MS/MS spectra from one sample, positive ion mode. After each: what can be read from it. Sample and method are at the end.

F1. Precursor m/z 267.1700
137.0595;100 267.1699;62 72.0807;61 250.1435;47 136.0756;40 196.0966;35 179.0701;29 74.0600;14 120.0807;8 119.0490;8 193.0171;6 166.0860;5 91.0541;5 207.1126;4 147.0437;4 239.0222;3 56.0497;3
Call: Ion formula C14H23N2O3+; adduct and structure open. Likely class: Phenols. Confidence 1.00. RT 1.3 min.
Assigned peaks: m/z 267.1699 C14H23N2O3+ (precursor) | m/z 250.1435 C14H20NO3+ (loss of NH3) | m/z 207.1126 C11H15N2O2+ (loss of C3H8O) | m/z 196.0966 C10H14NO3+ (loss of C4H9N) | m/z 179.0701 C10H11O3+ (loss of C4H12N2) | m/z 166.0860 C9H12NO2+ (loss of C5H11NO) | m/z 137.0595 C8H9O2+ (loss of C6H14N2O) | m/z 136.0756 C8H10NO+ (loss of C6H13NO2) | m/z 120.0807 C8H10N+ (loss of C6H13NO3) | m/z 119.0490 C8H7O+ (loss of C6H16N2O2) | m/z 91.0541 C7H7+ (loss of C7H16N2O3) | m/z 74.0600 C3H8NO+ (loss of C11H15NO2) | m/z 72.0807 C4H10N+ (loss of C10H13NO3)

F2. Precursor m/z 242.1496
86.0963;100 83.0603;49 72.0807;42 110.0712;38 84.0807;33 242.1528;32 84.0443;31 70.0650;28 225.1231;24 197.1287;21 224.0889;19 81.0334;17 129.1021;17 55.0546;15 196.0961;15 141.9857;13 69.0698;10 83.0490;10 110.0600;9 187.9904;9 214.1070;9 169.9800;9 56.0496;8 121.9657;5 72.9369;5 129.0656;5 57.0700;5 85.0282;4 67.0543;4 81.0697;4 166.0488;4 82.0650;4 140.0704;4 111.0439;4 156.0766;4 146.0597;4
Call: Ion formula C11H20N3O3+; adduct and structure open. Likely class: Carboxylic acids and derivatives. Confidence 0.97. RT 1.3 min.
Assigned peaks: m/z 225.1231 C11H17N2O3+ (loss of NH3) | m/z 197.1287 C10H17N2O2+ (loss of CH3NO) | m/z 196.0961 C10H14NO3+ (loss of CH6N2) | m/z 140.0704 C7H10NO2+ (loss of C4H10N2O) | m/z 129.1021 C6H13N2O+ (loss of C5H7NO2) | m/z 129.0656 C5H9N2O2+ (loss of C6H11NO) | m/z 110.0712 C5H8N3+ (loss of C6H12O3) | m/z 110.0600 C6H8NO+ (loss of C5H12N2O2) | m/z 86.0963 C5H12N+ (loss of C6H8N2O3) | m/z 85.0282 C4H5O2+ (loss of C7H15N3O) | m/z 84.0807 C5H10N+ (loss of C6H10N2O3) | m/z 84.0443 C4H6NO+ (loss of C7H14N2O2) | m/z 83.0603 C4H7N2+ (loss of C7H13NO3) | m/z 83.0490 C5H7O+ (loss of C6H13N3O2) | m/z 82.0650 C5H8N+ (loss of C6H12N2O3) | m/z 81.0697 C6H9+ (loss of C5H11N3O3) | m/z 81.0334 C5H5O+ (loss of C6H15N3O2) | m/z 72.0807 C4H10N+ (loss of C7H10N2O3) | m/z 70.0650 C4H8N+ (loss of C7H12N2O3) | m/z 69.0698 C5H9+ (loss of C6H11N3O3) | m/z 67.0543 C5H7+ (loss of C6H13N3O3) | m/z 57.0700 C4H9+ (loss of C7H11N3O3) | m/z 56.0496 C3H6N+ (loss of C8H14N2O3) | m/z 55.0546 C4H7+ (loss of C7H13N3O3)
Structure candidates for C11H19N3O3 [M+H]+, most likely first: 0.14 CC(C)CC1NC(=O)C(CCC(N)=O)NC1=O | 0.86 none of these

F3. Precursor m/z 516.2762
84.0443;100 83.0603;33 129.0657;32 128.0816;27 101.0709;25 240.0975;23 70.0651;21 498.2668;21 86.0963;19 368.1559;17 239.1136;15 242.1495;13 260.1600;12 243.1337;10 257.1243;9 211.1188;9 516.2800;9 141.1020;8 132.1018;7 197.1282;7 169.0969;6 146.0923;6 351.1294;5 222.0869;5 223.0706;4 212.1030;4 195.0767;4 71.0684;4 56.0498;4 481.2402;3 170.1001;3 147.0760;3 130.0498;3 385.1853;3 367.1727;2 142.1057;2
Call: Ion C21H38N7O8+, likely [M+H]+ of C21H37N7O8; structure open. Likely class: Polypeptides. Confidence 0.95. RT 1.3 min.
Assigned peaks: m/z 516.2800 C21H38N7O8+ (precursor) | m/z 498.2668 C21H36N7O7+ (loss of H2O) | m/z 368.1559 C15H22N5O6+ (loss of C6H16N2O2) | m/z 260.1600 C11H22N3O4+ | m/z 257.1243 C10H17N4O4+ | m/z 243.1337 C11H19N2O4+ | m/z 242.1495 C11H20N3O3+ | m/z 240.0975 C10H14N3O4+ | m/z 239.1136 C10H15N4O3+ | m/z 223.0706 C10H11N2O4+ | m/z 222.0869 C10H12N3O3+ | m/z 212.1030 C9H14N3O3+ | m/z 211.1188 C9H15N4O2+ | m/z 197.1282 C10H17N2O2+ | m/z 169.0969 C8H13N2O2+ | m/z 146.0923 C5H12N3O2+ | m/z 141.1020 C7H13N2O+ | m/z 132.1018 C6H14NO2+ | m/z 129.0657 C5H9N2O2+ | m/z 128.0816 C5H10N3O+ | m/z 101.0709 C4H9N2O+ | m/z 86.0963 C5H12N+ | m/z 84.0443 C4H6NO+ | m/z 83.0603 C4H7N2+ | m/z 70.0651 C4H8N+
Structure candidates for C21H37N7O8 [M+H]+, most likely first: 0.07 CC(C)CC(NC(=O)C(CCC(N)=O)NC(=O)C(CCC(N)=O)NC(=O)C(N)CCC(N)=O)C(=O)O (in silico) | 0.05 CCC(C)C(NC(=O)C(CCC(N)=O)NC(=O)C(CCC(N)=O)NC(=O)C(N)CCC(N)=O)C(=O)O (in silico) | 0.88 none of these

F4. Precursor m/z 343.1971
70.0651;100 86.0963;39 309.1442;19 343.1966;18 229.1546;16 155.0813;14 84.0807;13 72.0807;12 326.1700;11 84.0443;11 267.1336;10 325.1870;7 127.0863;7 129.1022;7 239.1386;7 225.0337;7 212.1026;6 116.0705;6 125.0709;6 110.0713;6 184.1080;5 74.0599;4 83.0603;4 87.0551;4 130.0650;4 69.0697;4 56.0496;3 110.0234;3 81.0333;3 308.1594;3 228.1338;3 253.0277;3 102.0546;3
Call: Ion C15H27N4O5+, likely [M+H]+ of C15H26N4O5; structure open. Likely class: Carboxylic acids and derivatives. Confidence 0.97. RT 1.3 min.
Assigned peaks: m/z 343.1966 C15H27N4O5+ (precursor) | m/z 326.1700 C15H24N3O5+ (loss of NH3) | m/z 325.1870 C15H25N4O4+ (loss of H2O) | m/z 267.1336 C13H19N2O4+ (loss of C2H8N2O) | m/z 239.1386 C12H19N2O3+ (loss of C3H8N2O2) | m/z 229.1546 C11H21N2O3+ (loss of C4H6N2O2) | m/z 212.1026 C9H14N3O3+ (loss of C6H13NO2) | m/z 184.1080 C8H14N3O2+ (loss of C7H13NO3) | m/z 155.0813 C7H11N2O2+ (loss of C8H16N2O3) | m/z 129.1022 C6H13N2O+ | m/z 127.0863 C6H11N2O+ | m/z 125.0709 C6H9N2O+ | m/z 116.0705 C5H10NO2+ | m/z 110.0713 C5H8N3+ | m/z 86.0963 C5H12N+ | m/z 84.0807 C5H10N+ | m/z 84.0443 C4H6NO+ | m/z 74.0599 C3H8NO+ | m/z 72.0807 C4H10N+ | m/z 70.0651 C4H8N+
Structure candidates for C15H26N4O5 [M+H]+, most likely first: 0.12 Asn-Ile-Pro, CCC(C)C(NC(=O)C(N)CC(N)=O)C(=O)N1CCCC1C(=O)O | 0.05 Asn-Leu-Pro, CC(C)CC(NC(=O)C(N)CC(N)=O)C(=O)N1CCCC1C(=O)O | 0.83 none of these

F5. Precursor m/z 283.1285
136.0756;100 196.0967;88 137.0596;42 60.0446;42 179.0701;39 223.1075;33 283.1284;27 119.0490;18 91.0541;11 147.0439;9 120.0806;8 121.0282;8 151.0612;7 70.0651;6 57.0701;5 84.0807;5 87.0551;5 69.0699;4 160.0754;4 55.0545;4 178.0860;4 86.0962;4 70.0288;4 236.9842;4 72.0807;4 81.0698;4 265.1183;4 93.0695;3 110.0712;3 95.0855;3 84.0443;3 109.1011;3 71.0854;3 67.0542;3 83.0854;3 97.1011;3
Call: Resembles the [M+H]+ spectrum of Ser-Tyr (NC(CO)C(=O)NC(Cc1ccc(O)cc1)C(=O)O, m/z 269.1132); the precursor differs by +CH2. (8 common, 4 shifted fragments) Formula C13H18N2O5, [M+H]+. Likely change: one more CH2 (methylated form or homolog). The link is tentative. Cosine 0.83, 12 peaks. RT 1.3 min.
Assigned peaks: m/z 283.1284 C13H19N2O5+ (precursor) | m/z 265.1183 C13H17N2O4+ (loss of H2O) | m/z 223.1075 C11H15N2O3+ (loss of C2H4O2) | m/z 196.0967 C10H14NO3+ (loss of C3H5NO2) | m/z 179.0701 C10H11O3+ (loss of C3H8N2O2) | m/z 178.0860 C10H12NO2+ (loss of C3H7NO3) | m/z 160.0754 C10H10NO+ (loss of C3H9NO4) | m/z 147.0439 C9H7O2+ (loss of C4H12N2O3) | m/z 137.0596 C8H9O2+ (loss of C5H10N2O3) | m/z 136.0756 C8H10NO+ (loss of C5H9NO4) | m/z 119.0490 C8H7O+ (loss of C5H12N2O4) | m/z 87.0551 C3H7N2O+ (loss of C10H12O4) | m/z 60.0446 C2H6NO+

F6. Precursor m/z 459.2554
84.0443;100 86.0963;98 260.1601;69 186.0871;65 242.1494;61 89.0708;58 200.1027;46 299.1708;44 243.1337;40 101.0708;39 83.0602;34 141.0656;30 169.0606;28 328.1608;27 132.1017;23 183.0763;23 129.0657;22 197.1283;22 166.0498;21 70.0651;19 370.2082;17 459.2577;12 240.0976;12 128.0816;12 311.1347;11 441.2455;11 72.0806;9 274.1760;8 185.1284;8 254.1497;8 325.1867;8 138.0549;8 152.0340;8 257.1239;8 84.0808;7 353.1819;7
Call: Ion C19H35N6O7+, likely [M+H]+ of C19H34N6O7; structure open. Confidence 0.92. RT 1.4 min.
Assigned peaks: m/z 459.2577 C19H35N6O7+ (precursor) | m/z 441.2455 C19H33N6O6+ (loss of H2O) | m/z 370.2082 C16H28N5O5+ (loss of C3H7NO2) | m/z 353.1819 C16H25N4O5+ (loss of C3H10N2O2) | m/z 328.1608 C13H22N5O5+ (loss of C6H13NO2) | m/z 325.1867 C15H25N4O4+ (loss of C4H10N2O3) | m/z 311.1347 C13H19N4O5+ (loss of C6H16N2O2) | m/z 299.1708 C13H23N4O4+ (loss of C6H12N2O3) | m/z 274.1760 C12H24N3O4+ (loss of C7H11N3O3) | m/z 260.1601 C11H22N3O4+ (loss of C8H13N3O3) | m/z 257.1239 C10H17N4O4+ | m/z 254.1497 C12H20N3O3+ | m/z 243.1337 C11H19N2O4+ | m/z 242.1494 C11H20N3O3+ | m/z 240.0976 C10H14N3O4+ | m/z 200.1027 C8H14N3O3+ | m/z 197.1283 C10H17N2O2+ | m/z 186.0871 C7H12N3O3+ | m/z 185.1284 C9H17N2O2+ | m/z 183.0763 C8H11N2O3+ | m/z 169.0606 C7H9N2O3+ | m/z 166.0498 C8H8NO3+ | m/z 152.0340 C7H6NO3+ | m/z 141.0656 C6H9N2O2+ | m/z 138.0549 C7H8NO2+ | m/z 132.1017 C6H14NO2+ | m/z 129.0657 C5H9N2O2+ | m/z 128.0816 C5H10N3O+ | m/z 101.0708 C4H9N2O+ | m/z 89.0708 C3H9N2O+ | m/z 86.0963 C5H12N+ | m/z 84.0808 C5H10N+ | m/z 84.0443 C4H6NO+ | m/z 83.0602 C4H7N2+ | m/z 72.0806 C4H10N+ | m/z 70.0651 C4H8N+

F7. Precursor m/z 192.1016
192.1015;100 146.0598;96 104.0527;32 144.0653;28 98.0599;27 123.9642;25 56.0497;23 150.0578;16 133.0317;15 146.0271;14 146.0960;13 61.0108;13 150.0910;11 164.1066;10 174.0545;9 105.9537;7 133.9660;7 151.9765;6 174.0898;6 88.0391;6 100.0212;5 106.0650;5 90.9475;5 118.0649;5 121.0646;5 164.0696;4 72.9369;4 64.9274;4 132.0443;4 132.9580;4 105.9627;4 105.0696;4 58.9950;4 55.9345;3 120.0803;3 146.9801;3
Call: Ion formula C11H14NO2+; adduct and structure open. Confidence 0.94. RT 1.5 min.
Assigned peaks: m/z 192.1015 C11H14NO2+ (precursor) | m/z 164.1066 C10H14NO+ (loss of CO) | m/z 164.0696 C9H10NO2+ (loss of C2H4) | m/z 150.0910 C9H12NO+ (loss of C2H2O) | m/z 146.0960 C10H12N+ (loss of CH2O2) | m/z 146.0598 C9H8NO+ (loss of C2H6O) | m/z 132.0443 C8H6NO+ (loss of C3H8O) | m/z 121.0646 C8H9O+ (loss of C3H5NO) | m/z 118.0649 C8H8N+ (loss of C3H6O2) | m/z 106.0650 C7H8N+ (loss of C4H6O2) | m/z 98.0599 C5H8NO+ (loss of C6H6O) | m/z 88.0391 C3H6NO2+ (loss of C8H8) | m/z 56.0497 C3H6N+ (loss of C8H8O2)

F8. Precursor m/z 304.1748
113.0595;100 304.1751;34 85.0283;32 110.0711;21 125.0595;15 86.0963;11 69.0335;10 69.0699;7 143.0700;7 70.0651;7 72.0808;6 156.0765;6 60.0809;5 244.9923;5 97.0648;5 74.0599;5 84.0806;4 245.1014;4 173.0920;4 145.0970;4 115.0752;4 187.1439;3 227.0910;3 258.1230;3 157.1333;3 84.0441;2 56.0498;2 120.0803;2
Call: Ion formula C14H26NO6+; adduct and structure open. Confidence 0.99. RT 1.5 min.
Assigned peaks: m/z 304.1751 C14H26NO6+ (precursor) | m/z 245.1014 C11H17O6+ (loss of C3H9N) | m/z 143.0700 C7H11O3+ (loss of C7H15NO3) | m/z 125.0595 C7H9O2+ (loss of C7H17NO4) | m/z 113.0595 C6H9O2+ (loss of C8H17NO4) | m/z 97.0648 C6H9O+ | m/z 86.0963 C5H12N+ | m/z 85.0283 C4H5O2+ | m/z 84.0806 C5H10N+ | m/z 74.0599 C3H8NO+ | m/z 72.0808 C4H10N+ | m/z 70.0651 C4H8N+ | m/z 69.0699 C5H9+ | m/z 69.0335 C4H5O+ | m/z 60.0809 C3H10N+

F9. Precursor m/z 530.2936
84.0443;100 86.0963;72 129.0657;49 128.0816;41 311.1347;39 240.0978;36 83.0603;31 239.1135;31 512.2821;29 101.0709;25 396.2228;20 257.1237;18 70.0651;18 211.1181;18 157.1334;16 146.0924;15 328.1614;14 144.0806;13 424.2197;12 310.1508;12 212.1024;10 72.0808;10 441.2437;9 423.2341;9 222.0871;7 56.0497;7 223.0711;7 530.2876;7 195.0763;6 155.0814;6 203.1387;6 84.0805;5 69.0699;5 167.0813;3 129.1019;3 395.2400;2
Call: Ion C22H40N7O8+, likely [M+H]+ of C22H39N7O8; structure open. Likely class: Polypeptides. Confidence 0.98. RT 1.3 min.
Assigned peaks: m/z 530.2876 C22H40N7O8+ (precursor) | m/z 512.2821 C22H38N7O7+ (loss of H2O) | m/z 441.2437 C19H33N6O6+ (loss of C3H7NO2) | m/z 423.2341 C19H31N6O5+ (loss of C3H9NO3) | m/z 396.2228 C18H30N5O5+ (loss of C4H10N2O3) | m/z 328.1614 C13H22N5O5+ | m/z 311.1347 C13H19N4O5+ | m/z 310.1508 C13H20N5O4+ | m/z 240.0978 C10H14N3O4+ | m/z 239.1135 C10H15N4O3+ | m/z 223.0711 C10H11N2O4+ | m/z 222.0871 C10H12N3O3+ | m/z 212.1024 C9H14N3O3+ | m/z 203.1387 C9H19N2O3+ | m/z 195.0763 C9H11N2O3+ | m/z 157.1334 C8H17N2O+ | m/z 155.0814 C7H11N2O2+ | m/z 146.0924 C5H12N3O2+ | m/z 144.0806 C10H10N+ | m/z 129.0657 C5H9N2O2+ | m/z 128.0816 C5H10N3O+ | m/z 101.0709 C4H9N2O+ | m/z 86.0963 C5H12N+ | m/z 84.0805 C5H10N+ | m/z 84.0443 C4H6NO+ | m/z 83.0603 C4H7N2+ | m/z 72.0808 C4H10N+ | m/z 70.0651 C4H8N+ | m/z 69.0699 C5H9+ | m/z 56.0497 C3H6N+

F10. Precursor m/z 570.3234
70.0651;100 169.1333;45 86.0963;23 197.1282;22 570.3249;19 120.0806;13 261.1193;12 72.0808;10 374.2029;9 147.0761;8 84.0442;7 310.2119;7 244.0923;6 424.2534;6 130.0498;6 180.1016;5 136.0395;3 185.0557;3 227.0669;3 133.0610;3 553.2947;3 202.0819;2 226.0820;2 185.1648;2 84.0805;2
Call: Ion C25H44N7O8+, likely [M+H]+ of C25H43N7O8; structure open. Likely class: Polypeptides. Confidence 1.00. RT 1.4 min.
Assigned peaks: m/z 570.3249 C25H44N7O8+ (precursor) | m/z 374.2029 C15H28N5O6+ (loss of C10H16N2O2) | m/z 310.2119 C16H28N3O3+ | m/z 261.1193 C9H17N4O5+ | m/z 244.0923 C9H14N3O5+ | m/z 197.1282 C10H17N2O2+ | m/z 180.1016 C10H14NO2+ | m/z 169.1333 C9H17N2O+ | m/z 147.0761 C5H11N2O3+ | m/z 130.0498 C5H8NO3+ | m/z 120.0806 C8H10N+ | m/z 86.0963 C5H12N+ | m/z 84.0442 C4H6NO+ | m/z 72.0808 C4H10N+ | m/z 70.0651 C4H8N+
Structure candidates for C25H43N7O8 [M+H]+, most likely first: 0.16 CCC(C)C(NC(=O)C(NC(=O)C1CCCN1)C(C)C)C(=O)NC(CC(N)=O)C(=O)NC(CCC(N)=O)C(=O)O (in silico) | 0.84 none of these

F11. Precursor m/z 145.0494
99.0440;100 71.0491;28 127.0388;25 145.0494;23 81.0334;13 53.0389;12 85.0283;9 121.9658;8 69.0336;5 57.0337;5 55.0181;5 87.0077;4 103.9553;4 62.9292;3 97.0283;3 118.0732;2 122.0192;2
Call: Ion formula C6H9O4+; adduct and structure open. May be an in-source fragment. Confidence 1.00. RT 1.3 min.
Assigned peaks: m/z 145.0494 C6H9O4+ (precursor) | m/z 127.0388 C6H7O3+ (loss of H2O) | m/z 99.0440 C5H7O2+ (loss of CH2O2) | m/z 85.0283 C4H5O2+ (loss of C2H4O2) | m/z 81.0334 C5H5O+ (loss of CH2O2 + H2O) | m/z 71.0491 C4H7O+ (loss of C2H2O3) | m/z 69.0336 C4H5O+ (loss of C2H4O3) | m/z 57.0337 C3H5O+ (loss of C3H4O3) | m/z 55.0181 C3H3O+ (loss of C3H6O3) | m/z 53.0389 C4H5+ (loss of C2H4O4)

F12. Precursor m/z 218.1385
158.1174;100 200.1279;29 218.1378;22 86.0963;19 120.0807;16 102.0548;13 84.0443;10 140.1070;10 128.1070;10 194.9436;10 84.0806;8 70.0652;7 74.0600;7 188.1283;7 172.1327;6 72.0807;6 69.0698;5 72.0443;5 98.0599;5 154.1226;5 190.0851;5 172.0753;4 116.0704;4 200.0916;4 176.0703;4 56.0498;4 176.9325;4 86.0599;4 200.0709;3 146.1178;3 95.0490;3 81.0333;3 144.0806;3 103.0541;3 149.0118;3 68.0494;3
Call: Ion formula C10H20NO4+; adduct and structure open. Confidence 1.00. RT 1.2 min.
Assigned peaks: m/z 218.1378 C10H20NO4+ (precursor) | m/z 200.1279 C10H18NO3+ (loss of H2O) | m/z 188.1283 C9H18NO3+ (loss of CH2O) | m/z 172.1327 C9H18NO2+ (loss of CH2O2) | m/z 158.1174 C8H16NO2+ (loss of C2H4O2) | m/z 154.1226 C9H16NO+ (loss of CH2O2 + H2O) | m/z 140.1070 C8H14NO+ (loss of C2H6O3) | m/z 128.1070 C7H14NO+ (loss of C3H6O3) | m/z 120.0807 C8H10N+ (loss of C2H10O4) | m/z 116.0704 C5H10NO2+ (loss of C5H10O2) | m/z 102.0548 C4H8NO2+ (loss of C6H12O2) | m/z 98.0599 C5H8NO+ (loss of C5H12O3) | m/z 86.0963 C5H12N+ (loss of C5H8O4) | m/z 84.0806 C5H10N+ (loss of C5H10O4) | m/z 84.0443 C4H6NO+ (loss of C6H14O3) | m/z 74.0600 C3H8NO+ (loss of C7H12O3) | m/z 72.0807 C4H10N+ (loss of C6H10O4) | m/z 72.0443 C3H6NO+ (loss of C7H14O3) | m/z 70.0652 C4H8N+ (loss of C6H12O4) | m/z 69.0698 C5H9+ (loss of C5H11NO4) | m/z 56.0498 C3H6N+ (loss of C7H14O4)

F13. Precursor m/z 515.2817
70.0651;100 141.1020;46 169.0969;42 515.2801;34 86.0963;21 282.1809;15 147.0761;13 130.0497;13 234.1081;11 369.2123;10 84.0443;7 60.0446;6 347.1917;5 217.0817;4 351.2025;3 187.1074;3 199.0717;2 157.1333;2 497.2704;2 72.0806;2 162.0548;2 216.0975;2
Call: Ion C22H39N6O8+, likely [M+H]+ of C22H38N6O8; structure open. Likely class: Polypeptides. Confidence 1.00. RT 1.5 min.
Assigned peaks: m/z 515.2801 C22H39N6O8+ (precursor) | m/z 369.2123 C17H29N4O5+ (loss of C5H10N2O3) | m/z 347.1917 C14H27N4O6+ (loss of C8H12N2O2) | m/z 282.1809 C14H24N3O3+ | m/z 234.1081 C8H16N3O5+ | m/z 169.0969 C8H13N2O2+ | m/z 147.0761 C5H11N2O3+ | m/z 141.1020 C7H13N2O+ | m/z 130.0497 C5H8NO3+ | m/z 86.0963 C5H12N+ | m/z 84.0443 C4H6NO+ | m/z 70.0651 C4H8N+ | m/z 60.0446 C2H6NO+
Structure candidates for C22H38N6O8 [M+H]+, most likely first: 0.15 CC(C)CC(NC(=O)C(C)NC(=O)C1CCCN1)C(=O)NC(CO)C(=O)NC(CCC(N)=O)C(=O)O (in silico) | 0.85 none of these

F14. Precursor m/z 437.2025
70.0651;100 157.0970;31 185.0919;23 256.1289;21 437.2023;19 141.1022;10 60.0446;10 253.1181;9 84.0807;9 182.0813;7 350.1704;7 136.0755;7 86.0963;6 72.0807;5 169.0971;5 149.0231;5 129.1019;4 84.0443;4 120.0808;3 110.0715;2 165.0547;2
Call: Ion C20H29N4O7+, likely [M+H]+ of C20H28N4O7; structure open. Likely class: Polypeptides. Confidence 1.00. RT 1.4 min.
Assigned peaks: m/z 437.2023 C20H29N4O7+ (precursor) | m/z 350.1704 C17H24N3O5+ (loss of C3H5NO2) | m/z 256.1289 C11H18N3O4+ (loss of C9H11NO3) | m/z 253.1181 C12H17N2O4+ (loss of C8H12N2O3) | m/z 185.0919 C8H13N2O3+ | m/z 182.0813 C9H12NO3+ | m/z 169.0971 C8H13N2O2+ | m/z 157.0970 C7H13N2O2+ | m/z 149.0231 C8H5O3+ | m/z 141.1022 C7H13N2O+ | m/z 136.0755 C8H10NO+ | m/z 129.1019 C6H13N2O+ | m/z 86.0963 C5H12N+ | m/z 84.0807 C5H10N+ | m/z 72.0807 C4H10N+ | m/z 70.0651 C4H8N+ | m/z 60.0446 C2H6NO+
Structure candidates for C20H28N4O7 [M+H]+, most likely first: 0.22 CC(NC(=O)C1CCCN1C(=O)C(N)CO)C(=O)NC(Cc1ccc(O)cc1)C(=O)O (in silico) | 0.78 none of these

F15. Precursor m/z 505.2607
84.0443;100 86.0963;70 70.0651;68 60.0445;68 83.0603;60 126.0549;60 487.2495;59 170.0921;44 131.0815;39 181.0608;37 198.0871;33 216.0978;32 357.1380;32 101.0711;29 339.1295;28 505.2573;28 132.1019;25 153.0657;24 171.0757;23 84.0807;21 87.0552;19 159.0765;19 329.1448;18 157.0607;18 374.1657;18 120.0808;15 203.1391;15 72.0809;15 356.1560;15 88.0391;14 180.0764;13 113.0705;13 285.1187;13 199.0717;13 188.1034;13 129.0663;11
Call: Ion C20H37N6O9+, likely [M+H]+ of C20H36N6O9; structure open. Confidence 0.98. RT 1.3 min.
Assigned peaks: m/z 505.2573 C20H37N6O9+ (precursor) | m/z 487.2495 C20H35N6O8+ (loss of H2O) | m/z 374.1657 C14H24N5O7+ (loss of C6H13NO2) | m/z 356.1560 C14H22N5O6+ (loss of C6H15NO3) | m/z 329.1448 C13H21N4O6+ (loss of C7H16N2O3) | m/z 285.1187 C11H17N4O5+ | m/z 216.0978 C8H14N3O4+ | m/z 203.1391 C9H19N2O3+ | m/z 198.0871 C8H12N3O3+ | m/z 188.1034 C7H14N3O3+ | m/z 181.0608 C8H9N2O3+ | m/z 180.0764 C8H10N3O2+ | m/z 171.0757 C7H11N2O3+ | m/z 170.0921 C7H12N3O2+ | m/z 159.0765 C6H11N2O3+ | m/z 157.0607 C6H9N2O3+ | m/z 153.0657 C7H9N2O2+ | m/z 132.1019 C6H14NO2+ | m/z 131.0815 C5H11N2O2+ | m/z 129.0663 C5H9N2O2+ | m/z 126.0549 C6H8NO2+ | m/z 120.0808 C8H10N+ | m/z 113.0705 C5H9N2O+ | m/z 101.0711 C4H9N2O+ | m/z 88.0391 C3H6NO2+ | m/z 87.0552 C3H7N2O+ | m/z 86.0963 C5H12N+ | m/z 84.0807 C5H10N+ | m/z 84.0443 C4H6NO+ | m/z 83.0603 C4H7N2+ | m/z 72.0809 C4H10N+ | m/z 70.0651 C4H8N+ | m/z 60.0445 C2H6NO+
Structure candidates for C20H36N6O9 [M+H]+, most likely first: 0.15 CC(C)CC(NC(=O)C(C)NC(=O)C(CO)NC(=O)C(CO)NC(=O)C(N)CCC(N)=O)C(=O)O (in silico) | 0.85 none of these

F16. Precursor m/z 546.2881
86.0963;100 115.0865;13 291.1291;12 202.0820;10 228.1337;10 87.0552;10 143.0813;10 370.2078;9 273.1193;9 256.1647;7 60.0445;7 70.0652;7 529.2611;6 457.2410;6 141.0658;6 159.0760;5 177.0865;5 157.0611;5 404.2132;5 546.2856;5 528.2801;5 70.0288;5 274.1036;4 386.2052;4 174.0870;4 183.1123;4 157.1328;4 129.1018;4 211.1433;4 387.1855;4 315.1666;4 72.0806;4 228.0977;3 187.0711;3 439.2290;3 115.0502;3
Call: Ion C22H40N7O9+, likely [M+H]+ of C22H39N7O9; structure open. Likely class: Polypeptides. Confidence 0.99. RT 1.4 min.
Assigned peaks: m/z 546.2856 C22H40N7O9+ (precursor) | m/z 529.2611 C22H37N6O9+ (loss of NH3) | m/z 404.2132 C16H30N5O7+ (loss of C6H10N2O2) | m/z 291.1291 C10H19N4O6+ | m/z 273.1193 C10H17N4O5+ | m/z 256.1647 C12H22N3O3+ | m/z 228.1337 C10H18N3O3+ | m/z 202.0820 C7H12N3O4+ | m/z 183.1123 C9H15N2O2+ | m/z 177.0865 C6H13N2O4+ | m/z 174.0870 C6H12N3O3+ | m/z 159.0760 C6H11N2O3+ | m/z 157.1328 C8H17N2O+ | m/z 157.0611 C6H9N2O3+ | m/z 143.0813 C6H11N2O2+ | m/z 141.0658 C6H9N2O2+ | m/z 129.1018 C6H13N2O+ | m/z 115.0865 C5H11N2O+ | m/z 87.0552 C3H7N2O+ | m/z 86.0963 C5H12N+ | m/z 70.0652 C4H8N+ | m/z 70.0288 C3H4NO+ | m/z 60.0445 C2H6NO+
Structure candidates for C22H39N7O9 [M+H]+, most likely first: 0.14 CC(C)CC(NC(=O)C(C)NC(=O)C(C)N)C(=O)NC(CC(N)=O)C(=O)NC(CO)C(=O)NC(C)C(=O)O (in silico) | 0.86 none of these

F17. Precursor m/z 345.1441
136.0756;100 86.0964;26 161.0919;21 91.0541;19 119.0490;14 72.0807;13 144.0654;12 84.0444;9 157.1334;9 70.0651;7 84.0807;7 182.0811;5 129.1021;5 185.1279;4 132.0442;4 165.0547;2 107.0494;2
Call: Level 3: C18H20N2O5 | [M+H]+ | Tyr-Tyr or isomer | NC(Cc1ccc(O)cc1)C(O)=NC(Cc1ccc(O)cc1)C(=O)O. Compound class: Organic acids and derivatives / Carboxylic acids and derivatives. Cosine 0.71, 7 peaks. RT 1.3 min.
Assigned peaks: m/z 182.0811 C9H12NO3+ (loss of C9H9NO2) | m/z 165.0547 C9H9O3+ (loss of C9H12N2O2) | m/z 136.0756 C8H10NO+ | m/z 119.0490 C8H7O+ | m/z 107.0494 C7H7O+ | m/z 91.0541 C7H7+

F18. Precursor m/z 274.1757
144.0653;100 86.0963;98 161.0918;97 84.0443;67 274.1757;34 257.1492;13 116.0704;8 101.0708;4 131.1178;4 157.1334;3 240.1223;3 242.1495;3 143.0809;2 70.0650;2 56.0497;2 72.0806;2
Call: Ion C12H24N3O4+, likely [M+H]+ of C12H23N3O4; structure open. Likely class: Carboxylic acids and derivatives. Confidence 1.00. RT 1.5 min.
Assigned peaks: m/z 274.1757 C12H24N3O4+ (precursor) | m/z 257.1492 C12H21N2O4+ (loss of NH3) | m/z 161.0918 C6H13N2O3+ (loss of C6H11NO) | m/z 144.0653 C6H10NO3+ (loss of C6H14N2O) | m/z 131.1178 C6H15N2O+ (loss of C6H9NO3) | m/z 116.0704 C5H10NO2+ (loss of C7H14N2O2) | m/z 101.0708 C4H9N2O+ (loss of C8H15NO3) | m/z 86.0963 C5H12N+ (loss of C7H12N2O4) | m/z 84.0443 C4H6NO+ (loss of C8H18N2O3)
Structure candidates for C12H23N3O4 [M+H]+, most likely first: 0.13 COC(=O)C(CCC(N)=O)NC(=O)C(N)CC(C)C (in silico) | 0.05 CCC(C)C(N)C(=O)NC(CCC(N)=O)C(=O)OC (in silico) | 0.82 none of these

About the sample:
Species: Mus musculus
MS platform: Q Exactive
Material: stomach tissue
Method: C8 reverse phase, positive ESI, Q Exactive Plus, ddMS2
Study: Mice GIMap Stomach Positive
